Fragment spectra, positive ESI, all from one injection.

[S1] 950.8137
strong (>30%): 67.0551 [C5H7+] 81.0707 [C6H9+] 95.0862 [C7H11+] 603.5356 [C39H71O4+]
medium (5-30%): 69.0707 [C5H9+] 71.0864 [C5H11+] 79.0550 [C6H7+] 83.0863 [C6H11+] 85.1019 [C6H13+] 91.0549 [C7H7+] 93.0706 [C7H9+] 97.1019 [C7H13+] 105.0705 [C8H9+] 107.0861 [C8H11+] 109.1017 [C8H13+] 117.0703 [C9H9+] 119.0859 [C9H11+] 121.1017 [C9H13+] 131.0860 [C10H11+] 133.1015 [C10H13+] 135.1171 [C10H15+] 313.2514 339.2898 [C21H39O3+] 604.5397 605.5518 [C39H73O4+] 629.5529 [C41H73O4+] 649.5220 [C43H69O4+] 651.5355 [C43H71O4+]
What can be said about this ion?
triacylglycerol; TG 58:7; C61H104O6; [M+NH4]+. Eluted at 992 s.

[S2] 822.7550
strong (>30%): 71.0864 [C5H11+] 81.0707 [C6H9+] 95.0863 [C7H11+] 523.4736 [C33H63O4+] 549.4891 [C35H65O4+] 551.5051 [C35H67O4+] 577.5206 [C37H69O4+]
medium (5-30%): 67.0552 [C5H7+] 69.0707 [C5H9+] 79.0551 [C6H7+] 83.0863 [C6H11+] 85.1020 [C6H13+] 93.0706 [C7H9+] 97.1019 [C7H13+] 109.1018 [C8H13+] 111.1177 [C8H15+] 121.1017 [C9H13+] 123.1173 [C9H15+] 135.1172 [C10H15+] 211.2048 524.4758 550.4936 552.5065 578.5220
weak (<5%): 61.0550 137.1328 239.2377 [C16H31O+] 265.2528
What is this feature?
triacylglycerol; TG 48:1; C51H96O6; [M+NH4]+. Only the total of carbons and double bonds is known. Eluted at 995 s.

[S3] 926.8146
strong (>30%): 67.0551 [C5H7+] 69.0707 [C5H9+] 79.0550 [C6H7+] 81.0707 [C6H9+] 83.0863 [C6H11+] 93.0706 [C7H9+] 95.0862 [C7H11+] 109.1018 [C8H13+] 121.1016 [C9H13+] 603.5355 [C39H71O4+] 627.5359 [C41H71O4+] 629.5516 [C41H73O4+]
medium (5-30%): 71.0863 [C5H11+] 85.1020 [C6H13+] 91.0550 [C7H7+] 97.1019 [C7H13+] 105.0706 [C8H9+] 107.0861 [C8H11+] 123.1173 [C9H15+] 135.1172 [C10H15+] 289.2532 [C20H33O+] 577.5211 [C37H69O4+] 599.5051 [C39H67O4+] 601.5205 [C39H69O4+] 625.5215 [C41H69O4+] 628.5385 653.5487 909.7933 [C59H105O6+ (loss of NH3)]
Which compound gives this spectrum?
The ion is C59H108NO6+. Confidence 1.00. Eluted at 996 s.

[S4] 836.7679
strong (>30%): 67.0551 [C5H7+] 69.0707 [C5H9+] 71.0864 [C5H11+] 81.0707 [C6H9+] 83.0863 [C6H11+] 95.0862 [C7H11+] 109.1017 [C8H13+] 537.4889 [C34H65O4+] 563.5047 [C36H67O4+] 577.5200 [C37H69O4+]
medium (5-30%): 59.0613 85.1019 [C6H13+] 93.0706 [C7H9+] 97.1019 [C7H13+] 111.1173 [C8H15+] 121.1017 [C9H13+] 123.1172 [C9H15+] 135.1171 [C10H15+] 137.1327 [C10H17+] 184.0735 239.2373 [C16H31O+] 538.4925 549.4884 [C35H65O4+] 551.5033 [C35H67O4+] 564.5082 565.5236 [C36H69O4+] 578.5236 591.5347 [C38H71O4+]
Annotation?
triacylglycerol; TG 49:1; C52H98O6; [M+NH4]+. Eluted at 996 s.

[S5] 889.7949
strong (>30%): 67.0551 [C5H7+] 69.0707 [C5H9+] 81.0707 [C6H9+] 83.0863 [C6H11+] 95.0862 [C7H11+] 97.1019 [C7H13+] 109.1017 [C8H13+] 589.5203 590.5234 591.5343 592.5399 601.5197 602.5240 603.5342
medium (5-30%): 71.0864 [C5H11+] 79.0551 [C6H7+] 85.1019 [C6H13+] 91.9318 93.0706 [C7H9+] 107.0861 [C8H11+] 111.1174 [C8H15+] 121.1015 [C9H13+] 123.1173 [C9H15+] 135.1173 [C10H15+] 149.1329 [C11H17+] 263.2371 [C18H31O+] 265.2521 [C18H33O+] 604.5391
Which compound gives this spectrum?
The ion is C55H105N2O6+. Another ion of the same compound would help confirm this. Confidence 0.91. Eluted at 997 s.

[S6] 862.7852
strong (>30%): 67.0551 [C5H7+] 69.0707 [C5H9+] 81.0707 [C6H9+] 83.0863 [C6H11+] 95.0862 [C7H11+] 563.5046 [C36H67O4+] 577.5198 [C37H69O4+] 589.5200 [C38H69O4+] 603.5351 [C39H71O4+]
medium (5-30%): 71.0864 [C5H11+] 79.0551 [C6H7+] 85.1019 [C6H13+] 93.0706 [C7H9+] 97.1019 [C7H13+] 107.0859 [C8H11+] 109.1017 [C8H13+] 111.1174 [C8H15+] 121.1017 [C9H13+] 123.1173 [C9H15+] 135.1173 [C10H15+] 265.2528 [C18H33O+] 564.5080 565.5222 [C36H69O4+] 575.5038 [C37H67O4+] 578.5220 590.5252 591.5364 [C38H71O4+] 604.5410
Which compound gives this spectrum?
triacylglycerol; TG 51:2; C54H100O6; [M+NH4]+. Eluted at 999 s.

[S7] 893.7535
strong (>30%): 893.7585 [precursor]
medium (5-30%): 67.0551 [C5H7+] 69.0708 [C5H9+] 81.0707 [C6H9+] 83.0863 [C6H11+] 95.0862 [C7H11+] 109.1018 [C8H13+]
weak (<5%): 71.0864 [C5H11+] 74.0972 79.0550 [C6H7+] 85.1021 [C6H13+] 88.1128 93.0707 [C7H9+] 97.1020 [C7H13+] 107.0863 [C8H11+] 121.1015 [C9H13+] 123.1175 [C9H15+] 135.1174 [C10H15+] 264.2694 577.5203 589.5197 590.5258 591.5347 592.5387 601.5223 611.5032 613.5210 623.5018 [C39H68NaO4+]
What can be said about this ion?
Tentative composition C56H102NaO6+. Eluted at 999 s.

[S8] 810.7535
strong (>30%): 81.0707 [C6H9+] 95.0862 [C7H11+] 184.0738 537.4887 [C34H65O4+]
medium (5-30%): 57.0708 [C4H9+] 67.0551 [C5H7+] 69.0708 [C5H9+] 71.0864 [C5H11+] 83.0863 [C6H11+] 85.1020 [C6H13+] 86.0971 [C5H12N+] 97.1019 [C7H13+] 105.0705 [C8H9+] 109.1018 [C8H13+] 111.1174 [C8H15+] 123.1172 [C9H15+] 125.0004 159.1172 [C12H15+] 367.3365 [C27H43+] 368.3398 399.3631 [C28H47O+] 400.3658 403.3133 405.3105 523.4739 [C33H63O4+] 538.4943 551.5046 [C35H67O4+] 775.5407
Best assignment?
Precursor ion composition C50H100NO6+; no structure assigned. Eluted at 1001 s.

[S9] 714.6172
strong (>30%): 369.3522 [C27H45+]
medium (5-30%): 69.0707 [C5H9+] 81.0706 [C6H9+] 83.0863 [C6H11+] 93.0706 [C7H9+] 95.0862 [C7H11+] 97.1018 [C7H13+] 107.0860 [C8H11+] 109.1018 [C8H13+] 121.1016 [C9H13+] 123.1174 [C9H15+] 133.1016 [C10H13+] 135.1173 [C10H15+] 147.1172 [C11H15+] 149.1326 [C11H17+] 161.1328 [C12H17+] 175.1486 [C13H19+] 215.1800 [C16H23+] 370.3554
weak (<5%): 67.0550 71.0864 [C5H11+] 91.9296 105.0707 [C8H9+] 119.0860 [C9H11+] 189.1636 [C14H21+] 203.1803 243.2116 [C18H27+] 259.2417
Which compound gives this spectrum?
Level 3: CE 22:6 | C49H76O2 | [M+NH4]+. The chain is known only by its carbons and double bonds. Eluted at 1001 s.

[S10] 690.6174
strong (>30%): 369.3523 [C27H45+]
medium (5-30%): 67.0551 [C5H7+] 69.0708 [C5H9+] 71.0864 [C5H11+] 81.0707 [C6H9+] 83.0863 [C6H11+] 93.0706 [C7H9+] 95.0862 [C7H11+] 97.1018 [C7H13+] 105.0705 [C8H9+] 107.0861 [C8H11+] 109.1018 [C8H13+] 119.0860 [C9H11+] 121.1017 [C9H13+] 123.1172 [C9H15+] 133.1016 [C10H13+] 135.1172 [C10H15+] 147.1172 [C11H15+] 149.1328 [C11H17+] 161.1328 [C12H17+] 175.1484 [C13H19+] 215.1799 [C16H23+] 243.2111 [C18H27+] 370.3555
weak (<5%): 111.1175 189.1644 [C14H21+] 203.1802 259.2426 [C19H31+]
Which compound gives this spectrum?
cholesteryl ester; CE 20:4; C47H76O2; [M+NH4]+. Double-bond position and branching are not determined. Eluted at 1003 s.

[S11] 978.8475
strong (>30%): 69.0707 [C5H9+] 79.0551 [C6H7+] 81.0708 [C6H9+] 83.0863 [C6H11+] 88.1130 91.0550 [C7H7+] 93.0706 [C7H9+] 95.0862 [C7H11+] 97.1021 [C7H13+] 105.0706 [C8H9+] 107.0862 [C8H11+] 109.1020 [C8H13+] 121.1018 [C9H13+] 679.5656 [C45H75O4+]
medium (5-30%): 71.0864 [C5H11+] 85.1019 [C6H13+] 91.9278 91.9338 119.0862 [C9H11+] 123.1170 [C9H15+] 131.0860 [C10H11+] 133.1019 [C10H13+] 135.1173 [C10H15+] 159.1172 [C12H15+] 603.5328 677.5501 [C45H73O4+] 893.7499 [C57H99NO6+•] 961.8174
Identity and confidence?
The ion is C63H112NO6+. Likely class: Glycerolipids. Confidence 0.99. Eluted at 1005 s.

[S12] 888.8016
strong (>30%): 67.0551 [C5H7+] 69.0708 [C5H9+] 71.0864 [C5H11+] 81.0707 [C6H9+] 83.0863 [C6H11+] 95.0862 [C7H11+] 97.1018 [C7H13+] 109.1017 [C8H13+] 121.1018 [C9H13+] 589.5195 [C38H69O4+] 590.5240 591.5358 [C38H71O4+] 601.5207 [C39H69O4+]
medium (5-30%): 79.0549 [C6H7+] 85.1020 [C6H13+] 91.9287 93.0706 [C7H9+] 107.0860 [C8H11+] 111.1174 [C8H15+] 123.1173 [C9H15+] 135.1172 [C10H15+] 149.1331 [C11H17+] 263.2375 [C18H31O+] 575.5027 [C37H67O4+] 592.5377 602.5240 603.5341 [C39H71O4+] 615.5346 [C40H71O4+]
Annotation?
The ion is C56H106NO6+. Likely class: Glycerolipids. Confidence 1.00. Eluted at 1006 s.

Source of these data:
Organism or sample type: Homo sapiens
MS platform: Q-Exactive
Preparation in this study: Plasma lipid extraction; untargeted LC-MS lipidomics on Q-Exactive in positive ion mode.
Clinical group: early-stage lung cancer
Method: positive mode LC-MS, Q-Exactive
Material: plasma
Project: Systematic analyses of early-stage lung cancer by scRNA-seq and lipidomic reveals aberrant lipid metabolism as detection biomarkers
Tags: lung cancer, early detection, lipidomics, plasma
